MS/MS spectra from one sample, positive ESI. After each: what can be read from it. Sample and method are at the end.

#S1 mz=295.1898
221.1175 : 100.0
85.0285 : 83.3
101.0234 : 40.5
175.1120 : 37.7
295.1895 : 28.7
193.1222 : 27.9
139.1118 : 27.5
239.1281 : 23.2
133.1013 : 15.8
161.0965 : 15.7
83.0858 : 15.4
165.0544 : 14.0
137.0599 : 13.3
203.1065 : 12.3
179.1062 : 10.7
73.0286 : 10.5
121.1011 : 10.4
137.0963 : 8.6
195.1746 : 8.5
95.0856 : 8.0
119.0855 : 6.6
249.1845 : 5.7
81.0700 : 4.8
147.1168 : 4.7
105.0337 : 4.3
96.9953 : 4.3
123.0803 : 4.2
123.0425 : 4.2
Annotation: Likely formula C17H26O4 ([M+H]+, ion C17H27O4+). RT = 11.3 min

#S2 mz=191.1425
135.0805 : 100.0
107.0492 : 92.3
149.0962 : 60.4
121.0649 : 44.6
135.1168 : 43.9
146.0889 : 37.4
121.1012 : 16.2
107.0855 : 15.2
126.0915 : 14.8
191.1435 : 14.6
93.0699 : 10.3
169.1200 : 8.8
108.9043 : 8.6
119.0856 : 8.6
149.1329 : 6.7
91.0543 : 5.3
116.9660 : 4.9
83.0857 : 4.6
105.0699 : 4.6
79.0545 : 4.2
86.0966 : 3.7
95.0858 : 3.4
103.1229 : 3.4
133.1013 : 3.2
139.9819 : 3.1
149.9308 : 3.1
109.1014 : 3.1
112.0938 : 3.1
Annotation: The ion is C13H19O+. RT = 11.3 min

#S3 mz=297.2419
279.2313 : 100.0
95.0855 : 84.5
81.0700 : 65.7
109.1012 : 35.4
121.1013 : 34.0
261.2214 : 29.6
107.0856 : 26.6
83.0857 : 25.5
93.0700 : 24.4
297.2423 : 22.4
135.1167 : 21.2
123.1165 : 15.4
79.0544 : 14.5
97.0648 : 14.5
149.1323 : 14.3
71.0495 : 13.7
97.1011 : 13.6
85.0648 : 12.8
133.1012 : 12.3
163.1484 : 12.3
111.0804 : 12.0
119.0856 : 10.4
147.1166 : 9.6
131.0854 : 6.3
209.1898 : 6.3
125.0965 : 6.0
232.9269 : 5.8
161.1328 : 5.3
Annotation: Peaks explained: 279.2313 C18H31O2+, 261.2214 C18H29O+, 121.1013 C9H13+, 109.1012 C8H13+, 95.0855 C7H11+, 81.0700 C6H9+. The ion is C18H33O3+. RT = 11.4 min

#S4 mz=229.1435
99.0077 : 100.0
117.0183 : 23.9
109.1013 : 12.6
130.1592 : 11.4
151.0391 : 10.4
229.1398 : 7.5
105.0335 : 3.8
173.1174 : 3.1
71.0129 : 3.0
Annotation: Likely formula C12H20O4 ([M+H]+, ion C12H21O4+). RT = 11.9 min.
Ranked candidates for C12H20O4 [M+H]+: 10% Dibutyl maleate, CCCCOC(=O)C=CC(=O)OCCCC; 10% bis(2-methylpropyl) (E)-but-2-enedioate, CC(C)COC(=O)C=CC(=O)OCC(C)C; 5% bis(2-methylpropyl) 2-methylidenepropanedioate, C=C(C(=O)OCC(C)C)C(=O)OCC(C)C; 75% other

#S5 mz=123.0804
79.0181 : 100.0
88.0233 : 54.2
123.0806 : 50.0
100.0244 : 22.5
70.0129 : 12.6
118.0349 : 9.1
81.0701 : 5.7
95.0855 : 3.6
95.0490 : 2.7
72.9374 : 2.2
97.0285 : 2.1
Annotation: Likely formula C8H10O ([M+H]+, ion C8H11O+). Class: Benzene and substituted derivatives. RT = 12.0 min.
Ranked candidates for C8H10O [M+H]+: 9% 4-Methylbenzyl alcohol, Cc1ccc(CO)cc1; 6% Benzyl methyl ether, COCc1ccccc1; 5% 1-Phenylethanol, CC(O)c1ccccc1; 5% 2-Methylbenzyl alcohol, Cc1ccccc1CO; 4% 2-Phenylethanol, OCCc1ccccc1; 71% other

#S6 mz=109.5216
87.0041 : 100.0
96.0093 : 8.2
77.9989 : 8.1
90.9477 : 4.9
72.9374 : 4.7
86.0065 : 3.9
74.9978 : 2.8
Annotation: Not annotated. RT = 12.0 min

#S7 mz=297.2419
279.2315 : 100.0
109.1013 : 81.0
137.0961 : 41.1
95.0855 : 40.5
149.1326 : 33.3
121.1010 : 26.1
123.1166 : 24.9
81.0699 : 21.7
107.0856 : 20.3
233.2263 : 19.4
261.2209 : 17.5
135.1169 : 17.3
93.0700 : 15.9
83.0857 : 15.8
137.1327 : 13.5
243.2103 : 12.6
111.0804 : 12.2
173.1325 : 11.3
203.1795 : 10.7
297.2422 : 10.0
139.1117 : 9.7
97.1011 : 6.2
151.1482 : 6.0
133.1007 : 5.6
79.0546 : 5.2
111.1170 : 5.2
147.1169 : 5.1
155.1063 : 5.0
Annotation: The ion is C18H33O3+. RT = 12.1 min

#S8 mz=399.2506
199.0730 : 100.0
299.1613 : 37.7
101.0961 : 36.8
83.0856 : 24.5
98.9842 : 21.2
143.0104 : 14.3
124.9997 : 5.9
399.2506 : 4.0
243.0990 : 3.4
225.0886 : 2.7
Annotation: Putatively Tri(butoxyethyl)phosphate (C18H39O7P, [M+H]+): C(COP(=O)(OCCOCCCC)OCCOCCCC)OCCCC. RT = 12.4 min

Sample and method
Acquired on: Q Exactive
Sample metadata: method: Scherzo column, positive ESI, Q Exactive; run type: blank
Dataset: Tomato Endophyte Positive Mode
Keywords: Tomato, Endophyte
MassIVE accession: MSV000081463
